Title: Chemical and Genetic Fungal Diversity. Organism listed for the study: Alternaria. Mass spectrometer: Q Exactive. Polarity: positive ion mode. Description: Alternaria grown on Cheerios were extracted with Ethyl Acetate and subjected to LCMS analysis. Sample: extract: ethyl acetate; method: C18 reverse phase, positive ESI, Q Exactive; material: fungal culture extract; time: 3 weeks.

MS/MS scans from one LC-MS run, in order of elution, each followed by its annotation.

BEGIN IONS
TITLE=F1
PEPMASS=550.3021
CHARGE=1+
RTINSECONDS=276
67.0543 22 C5H7+
72.0807 93 C4H10N+
95.0490 91 C6H7O+
120.0806 100 C8H10N+
127.0864 34 C6H11N2O+
188.0703 41 C11H10NO2+
205.0972 56 C11H13N2O2+
219.1489 96 C13H19N2O+
247.1437 94 C14H19N2O2+
271.0930 20
286.1544 25 C16H20N3O2+
304.1650 56 C16H22N3O3+
346.2115 22 C19H28N3O3+
509.1768 34
END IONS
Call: C30H40N5O5+; most likely C30H39N5O5 as [M+H]+. No structure assigned. (p = 0.96).
Chance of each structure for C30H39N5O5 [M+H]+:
  CC(C)C(NC(=O)C(N)Cc1ccccc1)C(=O)NC(C(=O)NC(Cc1c[nH]c2ccccc12)C(=O)O)C(C)C (in silico): 0.16
  other: 0.84

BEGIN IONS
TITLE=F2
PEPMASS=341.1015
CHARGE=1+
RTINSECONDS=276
67.0543 10 C5H7+
95.0490 25 C6H7O+
95.0853 10 C7H11+
151.0387 34 C8H7O3+
184.0731 12 C9H12O4+•
235.0750 10 C16H11O2+
263.0702 17 C17H11O3+ (loss of C2H6O3)
281.0799 9 C17H13O4+ (loss of C2H4O2)
295.0963 29 C18H15O4+ (loss of CH2O2)
301.1042 14
309.0744 9 C18H13O5+ (loss of CH4O)
313.1065 72 C18H17O5+ (loss of CO)
323.0911 35 C19H15O5+ (loss of H2O)
341.1007 100 precursor
END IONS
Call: The ion is C19H17O6+. (p = 0.99)

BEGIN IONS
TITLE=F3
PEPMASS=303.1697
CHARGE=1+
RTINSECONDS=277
69.0699 100 C5H9+
70.0732 3
72.0443 5 C3H6NO+
114.0548 55 C5H8NO2+
148.0754 38 C9H10NO+
174.0547 6 C10H8NO2+
207.1125 17 C11H15N2O2+ (loss of C6H8O)
226.1223 24 C15H16NO+ (loss of C2H7NO2)
244.1328 22 C15H18NO2+ (loss of C2H5NO)
285.1593 8 C17H21N2O2+ (loss of H2O)
303.1699 5 precursor
END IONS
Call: The ion is C17H23N2O3+. (p = 1.00)

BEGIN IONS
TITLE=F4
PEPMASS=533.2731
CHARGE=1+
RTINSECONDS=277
67.0543 8 C5H7+
95.0490 37 C6H7O+
96.0524 4
140.0680 4 C5H11NNaO2+
142.0625 8 C8H9NNa+
188.0679 6 C9H11NNaO2+
233.1167 7 C14H17O3+
285.1332 5
287.1360 31 C14H20N2NaO3+
340.1985 11 C18H27N3NaO2+
386.2041 58 C19H29N3NaO4+
387.2083 5
434.2048 5 C23H29N3NaO4+ (loss of C5H9NO)
533.2729 100 precursor
END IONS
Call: C28H38N4NaO5+; most likely C28H38N4O5 as [M+Na]+. No structure assigned. (p = 0.99).
Chance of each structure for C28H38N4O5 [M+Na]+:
  Bilaid A, CC(C)C(NC(=O)C(N)Cc1ccccc1)C(=O)NC(C(=O)NC(Cc1ccccc1)C(=O)O)C(C)C: 0.10
  CC(C)C(N)C(=O)NC(Cc1ccccc1)C(=O)NC(C(=O)NC(Cc1ccccc1)C(=O)O)C(C)C (in silico): 0.03
  other: 0.87

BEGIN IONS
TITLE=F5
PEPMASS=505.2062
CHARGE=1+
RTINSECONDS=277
67.0542 18 C5H7+
95.0490 100 C6H7O+
205.1221 11 C13H17O2+
209.0805 8 C11H13O4+
219.0649 6 C12H11O4+
233.1168 30 C14H17O3+
237.0750 6 C12H13O5+
247.0960 8 C14H15O4+
251.1274 29 C14H19O4+
375.1431 13 C20H23O7+
469.1849 28 C26H29O8+ (loss of 2 H2O)
487.1953 45 C26H31O9+ (loss of H2O)
488.1991 7
505.2050 13 precursor
END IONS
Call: The ion is C26H33O10+. (p = 1.00)

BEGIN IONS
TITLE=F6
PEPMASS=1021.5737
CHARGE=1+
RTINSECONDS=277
72.0807 71 C4H10N+
120.0804 59 C8H10N+
166.0858 20 C9H12NO2+
171.1487 8 C9H19N2O+
199.1437 8 C10H19N2O2+
219.1487 94 C13H19N2O+
220.1518 5
247.1434 100 C14H19N2O2+
248.1469 6
265.1540 76 C14H21N2O3+
266.1572 5
346.2114 31 C19H28N3O3+
511.2903 61
512.2933 8
END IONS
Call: C56H77N8O10+; most likely C28H38N4O5 as [2M+H]+. No structure assigned. Another ion of the same compound would help confirm this. (p = 0.92)

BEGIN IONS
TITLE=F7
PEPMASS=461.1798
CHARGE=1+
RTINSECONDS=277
67.0543 20 C5H7+
69.0699 17 C5H9+
85.0647 8 C5H9O+
95.0490 100 C6H7O+
148.0753 9
167.0700 28 C9H11O3+
181.0493 11 C9H9O4+
195.0649 36 C10H11O4+
213.0754 69 C10H13O5+
226.1222 8
249.1118 41 C14H17O4+
283.1688 28 C19H23O2+
301.1792 14 C19H25O3+
443.2775 13
END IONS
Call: The ion is C24H29O9+. (p = 0.95)

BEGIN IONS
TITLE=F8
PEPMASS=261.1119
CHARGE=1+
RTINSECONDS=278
69.0698 3
95.0490 3
148.0755 4
149.0595 11 C9H9O2+
163.0751 4
168.1017 4
177.0544 11 C10H9O3+ (loss of C5H8O)
177.0904 3
205.0856 3
233.1168 100 C14H17O3+ (loss of CO)
234.1202 8
261.1117 63 precursor
END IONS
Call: The ion is C15H17O4+. (p = 1.00)

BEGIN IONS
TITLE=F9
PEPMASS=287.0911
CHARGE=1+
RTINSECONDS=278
95.0490 9 C6H7O+
109.0647 9 C7H9O+
113.0596 15 C6H9O2+
137.0596 17 C8H9O2+
195.0803 7 C14H11O+ (loss of C2H4O4)
199.0752 7 C13H11O2+ (loss of C3H4O3)
213.0907 23 C14H13O2+ (loss of C2H2O3)
215.0700 18 C13H11O3+ (loss of C3H4O2)
231.0285 8 C12H7O5+ (loss of C4H8)
241.0856 37 C15H13O3+ (loss of CH2O2)
243.0649 16 C14H11O4+ (loss of C2H4O)
259.0955 9 C15H15O4+ (loss of CO)
269.0805 15 C16H13O4+ (loss of H2O)
287.0910 100 precursor
END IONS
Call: The ion is C16H15O5+. (p = 1.00)

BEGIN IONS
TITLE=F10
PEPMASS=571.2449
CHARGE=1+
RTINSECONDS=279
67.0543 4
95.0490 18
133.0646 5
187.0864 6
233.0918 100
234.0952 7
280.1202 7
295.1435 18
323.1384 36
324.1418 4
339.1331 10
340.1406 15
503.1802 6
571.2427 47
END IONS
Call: Not annotated.

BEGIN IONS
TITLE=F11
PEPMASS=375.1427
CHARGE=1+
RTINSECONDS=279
67.0543 26 C5H7+
95.0490 100 C6H7O+
127.0388 13 C6H7O3+
137.0596 12 C8H9O2+
153.0544 12 C8H9O3+
179.0337 9 C9H7O4+
193.0858 8 C11H13O3+
229.0858 8 C14H13O3+
231.1013 11 C14H15O3+
247.0963 9 C14H15O4+
249.1117 12 C14H17O4+
273.1118 56 C16H17O4+
331.1533 8 C19H23O5+ (loss of CO2)
375.1407 11 precursor
END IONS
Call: C20H23O7+; most likely C20H22O7 as [M+H]+. No structure assigned. (p = 0.91)

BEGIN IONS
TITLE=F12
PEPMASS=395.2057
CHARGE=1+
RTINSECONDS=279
95.0490 10 C6H7O+
109.1010 8 C8H13+
121.0646 9 C8H9O+
123.0802 6 C8H11O+
137.0959 11 C9H13O+
149.0959 15 C10H13O+
153.0543 81 C8H9O3+
177.0908 6 C11H13O2+
207.1376 10 C13H19O2+
247.1324 14 C15H19O3+
261.1481 7 C16H21O3+
275.1274 74 C16H19O4+
276.1307 9
395.2049 100 precursor
END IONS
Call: C21H31O7+; most likely C21H30O7 as [M+H]+. No structure assigned. (p = 0.93).
Chance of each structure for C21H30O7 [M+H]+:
  Emerone C, Cc1oc(=O)c2c(c1C)OC1(C)C(C2)C(C)C(C)(O)OC1C(O)C(=O)C(C)C: 0.38
  other: 0.62

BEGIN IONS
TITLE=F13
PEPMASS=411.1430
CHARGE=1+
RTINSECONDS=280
67.0543 36 C5H7+
95.0490 100 C6H7O+
107.0490 9 C7H7O+
121.0282 16 C7H5O2+
145.0646 7 C10H9O+
147.0802 13 C10H11O+
175.0751 11 C11H11O2+
191.0701 9 C11H11O3+
225.0907 15 C15H13O2+
233.1167 15 C14H17O3+
253.0855 16 C16H13O3+
271.0955 7 C16H15O4+
297.0753 18 C17H13O5+
411.1424 75 precursor
END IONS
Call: The ion is C23H23O7+. (p = 0.98)

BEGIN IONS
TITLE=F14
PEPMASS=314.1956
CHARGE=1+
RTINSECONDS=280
69.0699 5 C5H9+
81.0698 24 C6H9+
95.0854 34 C7H11+
98.0963 5 C6H12N+
107.0490 5 C7H7O+
109.1010 6 C8H13+
137.1323 100 C10H17+
138.1357 5
165.1272 15 C11H17O+
183.1377 6 C11H19O2+
243.1587 14 C13H23O4+ (loss of C3H5NO)
287.1277 6
296.1852 6 C16H26NO4+ (loss of H2O)
314.1968 15 precursor
END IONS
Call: The ion is C16H28NO5+. (p = 1.00)

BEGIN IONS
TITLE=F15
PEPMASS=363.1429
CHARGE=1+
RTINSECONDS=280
67.0543 28 C5H7+
95.0490 100 C6H7O+
96.0523 5
277.0703 4 C14H13O6+ (loss of C5H10O)
295.0807 20 C14H15O7+ (loss of C5H8)
363.1421 18 precursor
END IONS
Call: The ion is C19H23O7+. (p = 1.00)

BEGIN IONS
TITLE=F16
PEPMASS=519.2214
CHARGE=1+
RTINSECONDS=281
67.0543 24 C5H7+
95.0490 100 C6H7O+
96.0523 8
109.0647 10 C7H9O+
137.0960 12 C9H13O+
165.0907 11 C10H13O2+
175.0751 7 C11H11O2+
181.0493 6 C9H9O4+
191.0700 14 C11H11O3+
193.0858 9 C11H13O3+
233.1170 8 C14H17O3+
249.1116 12 C14H17O4+
271.1179 15 C13H19O6+
273.1118 6 C16H17O4+
END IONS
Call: The ion is C27H35O10+. (p = 1.00)

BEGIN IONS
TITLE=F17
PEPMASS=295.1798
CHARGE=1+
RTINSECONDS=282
69.0699 28 C5H9+
95.0490 6 C6H7O+
144.0805 26 C10H10N+
168.0803 4 C12H10N+
197.1197 3
210.1273 12 C15H16N+ (loss of C4H7NO)
212.1430 42 C15H18N+ (loss of C4H5NO)
213.1463 3
225.1019 6 C14H13N2O+ (loss of C5H10)
226.1096 9
227.1175 100 C14H15N2O+ (loss of C5H8)
228.1208 8
239.1176 5 C15H15N2O+ (loss of C4H8)
295.1798 52 precursor
END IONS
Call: C19H23N2O+; most likely C19H22N2O as [M+H]+. No structure assigned. (p = 0.95)

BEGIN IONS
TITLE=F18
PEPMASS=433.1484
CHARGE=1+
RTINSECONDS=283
67.0543 23 C5H7+
95.0490 100 C6H7O+
96.0523 5
135.0439 6 C8H7O2+
153.0180 23 C7H5O4+
167.0700 6 C9H11O3+
171.0285 9 C7H7O5+
181.0492 21 C9H9O4+
203.1063 5 C13H15O2+
213.0750 5 C10H13O5+
231.1012 6 C14H15O3+
249.1117 18 C14H17O4+
365.0856 6 C17H17O9+ (loss of C5H8)
433.1484 15 precursor
END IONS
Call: Best ion formula, uncertain: C22H25O9+. (p = 0.80)

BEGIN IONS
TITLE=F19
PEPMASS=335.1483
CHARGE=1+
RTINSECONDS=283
67.0543 24 C5H7+
95.0490 100 C6H7O+
96.0523 5
137.0596 19 C8H9O2+
181.0493 7 C9H9O4+
203.1063 7 C13H15O2+
207.0648 6 C11H11O4+
217.1219 7 C14H17O2+
249.1115 8 C14H17O4+ (loss of C4H6O2)
257.0802 10 C15H13O4+ (loss of C3H10O2)
271.1322 5 C17H19O3+ (loss of CH2O2 + H2O)
273.1120 6 C16H17O4+ (loss of C2H6O2)
295.1799 12
299.0906 9
END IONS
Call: The ion is C18H23O6+. (p = 1.00)

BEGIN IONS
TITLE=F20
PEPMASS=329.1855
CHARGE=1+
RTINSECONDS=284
69.0699 10 C5H9+
83.0854 4 C6H11+
144.0805 100 C10H10N+
145.0840 6
156.0805 12 C11H10N+
173.1071 6 C11H13N2+
212.1430 27 C15H18N+
243.1124 18 C14H15N2O2+ (loss of C5H10O)
255.1124 5 C15H15N2O2+ (loss of C4H10O)
261.1230 29 C14H17N2O3+ (loss of C5H8)
273.1230 11 C15H17N2O3+ (loss of C4H8)
329.1844 3 precursor
END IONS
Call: C19H25N2O3+; most likely C19H24N2O3 as [M+H]+. No structure assigned. Class: Indoles and derivatives. (p = 1.00)

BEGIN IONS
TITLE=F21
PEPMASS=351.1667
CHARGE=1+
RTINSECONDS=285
67.0543 8 C5H7+
81.0698 4 C6H9+
93.0698 4 C7H9+
95.0490 20 C6H7O+
95.0854 4 C7H11+
109.1011 5 C8H13+
238.1069 11 C13H15N2NaO+•
239.1104 23
240.1125 37 C14H17NaO2+•
241.1153 6
251.1515 49 C15H20N2Na+
252.1550 4
259.2053 5
351.1667 100 precursor
END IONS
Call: C19H24N2NaO3+; most likely C19H24N2O3 as [M+Na]+. No structure assigned. Class: Indoles and derivatives. Another ion of the same compound would help confirm this. (p = 0.93)

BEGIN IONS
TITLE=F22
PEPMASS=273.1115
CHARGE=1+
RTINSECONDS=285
79.0541 10 C6H7+
81.0698 77 C6H9+
105.0697 16 C8H9+
151.0387 14 C8H7O3+
156.0804 11
177.0543 58 C10H9O3+ (loss of C6H8O)
189.0543 32 C11H9O3+ (loss of C5H8O)
191.0698 9 C11H11O3+ (loss of C5H6O)
193.0493 70 C10H9O4+ (loss of C6H8)
205.0492 55 C11H9O4+ (loss of C5H8)
227.1057 16 C15H15O2+ (loss of CH2O2)
245.1168 78 C15H17O3+ (loss of CO)
255.1046 10
273.1111 100 precursor
END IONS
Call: The ion is C16H17O4+. (p = 1.00)

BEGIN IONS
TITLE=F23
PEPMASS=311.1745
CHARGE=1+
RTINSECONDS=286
69.0699 18 C5H9+
97.0521 22
98.0599 60 C5H8NO+
158.0598 18 C10H8NO+
160.0754 30 C10H10NO+
172.0754 24 C11H10NO+
225.1019 19 C14H13N2O+ (loss of C5H10O)
226.1224 37 C15H16NO+ (loss of C4H7NO)
228.1379 57 C15H18NO+ (loss of C4H5NO)
242.1045 26 C14H14N2O2+•
243.1124 74 C14H15N2O2+ (loss of C5H8)
255.1125 20 C15H15N2O2+ (loss of C4H8)
293.1643 22 C19H21N2O+ (loss of H2O)
311.1746 100 precursor
END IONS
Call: C19H23N2O2+; most likely C19H22N2O2 as [M+H]+. No structure assigned. (p = 0.96)

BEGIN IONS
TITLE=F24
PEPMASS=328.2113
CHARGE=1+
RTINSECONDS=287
69.0699 4 C5H9+
81.0698 21 C6H9+
86.0599 11 C4H8NO+
95.0854 32 C7H11+
109.1010 4 C8H13+
137.1323 100 C10H17+
138.1357 6
144.0805 8 C10H10N+
165.1272 15 C11H17O+
183.1377 6 C11H19O2+
243.1587 12 C13H23O4+ (loss of C4H7NO)
286.2009 5 C15H28NO4+ (loss of C2H2O)
328.2112 23 precursor
END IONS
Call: The ion is C17H30NO5+. (p = 0.99)

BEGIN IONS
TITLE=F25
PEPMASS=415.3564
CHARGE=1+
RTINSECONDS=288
81.0698 58 C6H9+
93.0698 45 C7H9+
95.0491 44 C6H7O+
95.0854 79 C7H11+
107.0854 52 C8H11+
109.1011 75 C8H13+
119.0854 37 C9H11+
121.1010 100 C9H13+
133.1010 40 C10H13+
135.1167 68 C10H15+
147.1167 40 C11H15+
149.1323 55 C11H17+
161.1323 37 C12H17+
175.1479 33 C13H19+
END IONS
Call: The ion is C28H47O2+. (p = 1.00)

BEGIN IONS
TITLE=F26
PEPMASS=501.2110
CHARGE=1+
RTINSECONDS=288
67.0543 24 C5H7+
95.0490 100 C6H7O+
96.0523 9
97.0646 11 C6H9O+
109.0647 24 C7H9O+
127.0752 35 C7H11O2+
135.0439 9 C8H7O2+
137.0960 5 C9H13O+
165.0908 6 C10H13O2+
181.0493 7 C9H9O4+
207.1011 5 C12H15O3+
233.1167 6 C14H17O3+
249.1118 13 C14H17O4+
273.1115 6 C16H17O4+
END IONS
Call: The ion is C27H33O9+. (p = 0.99)

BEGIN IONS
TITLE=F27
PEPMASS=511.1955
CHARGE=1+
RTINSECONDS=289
67.0543 28 C5H7+
83.0490 21 C5H7O+
95.0490 100 C6H7O+
135.0439 18 C8H7O2+
181.0492 13 C9H9O4+
203.1063 17 C13H15O2+
217.0854 29 C13H13O3+
231.1011 27 C14H15O3+
233.1166 9 C14H17O3+
244.0725 10
245.0802 13 C14H13O4+
263.0909 40 C14H15O5+
437.1948 38 C26H29O6+ (loss of C2H2O3)
511.1938 10 precursor
END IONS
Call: The ion is C28H31O9+. (p = 1.00)

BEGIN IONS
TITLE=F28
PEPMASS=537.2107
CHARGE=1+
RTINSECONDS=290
65.0386 3
67.0543 33 C5H7+
95.0490 100 C6H7O+
96.0523 4
137.0595 5 C8H9O2+
193.0857 6 C11H13O3+
273.1115 10 C16H17O4+
283.0960 6 C17H15O4+
311.0907 15 C18H15O5+
423.1429 8 C24H23O7+
425.1586 5 C24H25O7+
519.2021 3
537.2115 14 precursor
END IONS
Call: The ion is C30H33O9+. (p = 0.98)

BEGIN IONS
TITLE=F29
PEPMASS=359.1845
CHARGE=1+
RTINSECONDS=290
67.0542 23 C5H7+
83.0125 7 C4H3O2+
95.0490 100 C6H7O+
107.0489 5 C7H7O+
144.0805 6
163.0750 53 C10H11O2+
175.0751 16 C11H11O2+
203.1063 7 C13H15O2+
213.1269 7 C15H17O+
231.1012 58 C14H15O3+
231.1345 5
232.1047 5
291.1219 7 C16H19O5+ (loss of C5H8)
341.1740 7 C21H25O4+ (loss of H2O)
END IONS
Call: The ion is C21H27O5+. (p = 1.00)

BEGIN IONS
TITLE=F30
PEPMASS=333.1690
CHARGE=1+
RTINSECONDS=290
67.0542 8 C5H7+
95.0490 31 C6H7O+
175.0750 4
193.0856 4
203.1063 100 C13H15O2+
204.1097 8
217.1219 10 C14H17O2+
221.0805 15 C12H13O4+
245.1168 69 C15H17O3+ (loss of C4H8O2)
246.1202 7
247.0960 29 C14H15O4+ (loss of C5H10O)
265.1065 10 C14H17O5+ (loss of C5H8)
315.1582 9 C19H23O4+ (loss of H2O)
333.1688 19 precursor
END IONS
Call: The ion is C19H25O5+. (p = 1.00)

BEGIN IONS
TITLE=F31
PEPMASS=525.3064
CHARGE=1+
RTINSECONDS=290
72.0807 72 C4H10N+
86.0963 100 C5H12N+
95.0490 11 C6H7O+
120.0806 99 C8H10N+
166.0860 17 C9H12NO2+
185.1646 10 C10H21N2O+
213.1595 6 C11H21N2O2+
219.1489 32 C13H19N2O+
233.1645 74 C14H21N2O+
247.1437 26 C14H19N2O2+
261.1594 53 C15H21N2O2+
265.1544 33 C14H21N2O3+
279.1698 17 C15H23N2O3+
360.2274 12 C20H30N3O3+
END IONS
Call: C29H41N4O5+; most likely C29H40N4O5 as [M+H]+. No structure assigned. (p = 1.00)

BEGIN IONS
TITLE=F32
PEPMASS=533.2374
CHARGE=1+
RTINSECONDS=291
67.0542 16 C5H7+
85.0283 6 C4H5O2+
95.0490 100 C6H7O+
165.0543 5 C9H9O3+
191.0699 6 C11H11O3+
195.1012 6 C11H15O3+
203.0699 10 C12H11O3+
205.1220 19 C13H17O2+
221.0805 5 C12H13O4+
233.1168 35 C14H17O3+
247.0960 5 C14H15O4+
251.1273 60 C14H19O4+
479.2056 5 C28H31O7+ (loss of 3 H2O)
497.2157 6 C28H33O8+ (loss of 2 H2O)
END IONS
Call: The ion is C28H37O10+. (p = 1.00)

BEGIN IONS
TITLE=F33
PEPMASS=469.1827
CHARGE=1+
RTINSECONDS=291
67.0543 8 C5H7+
95.0490 32 C6H7O+
165.0545 2 C9H9O3+
217.0858 2 C13H13O3+
231.1008 2 C14H15O3+
233.1169 2 C14H17O3+
249.1116 2 C14H17O4+
363.1924 10 C22H28NaO3+
365.1719 4 C21H26NaO4+
407.1829 4 C23H28NaO5+ (loss of CH2O3)
425.1927 15 C23H30NaO6+ (loss of CO2)
426.1967 3
451.1710 3 C24H28NaO7+ (loss of H2O)
469.1824 100 precursor
END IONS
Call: C24H30NaO8+; most likely C24H30O8 as [M+Na]+. No structure assigned. Another ion of the same compound would help confirm this. (p = 0.92)
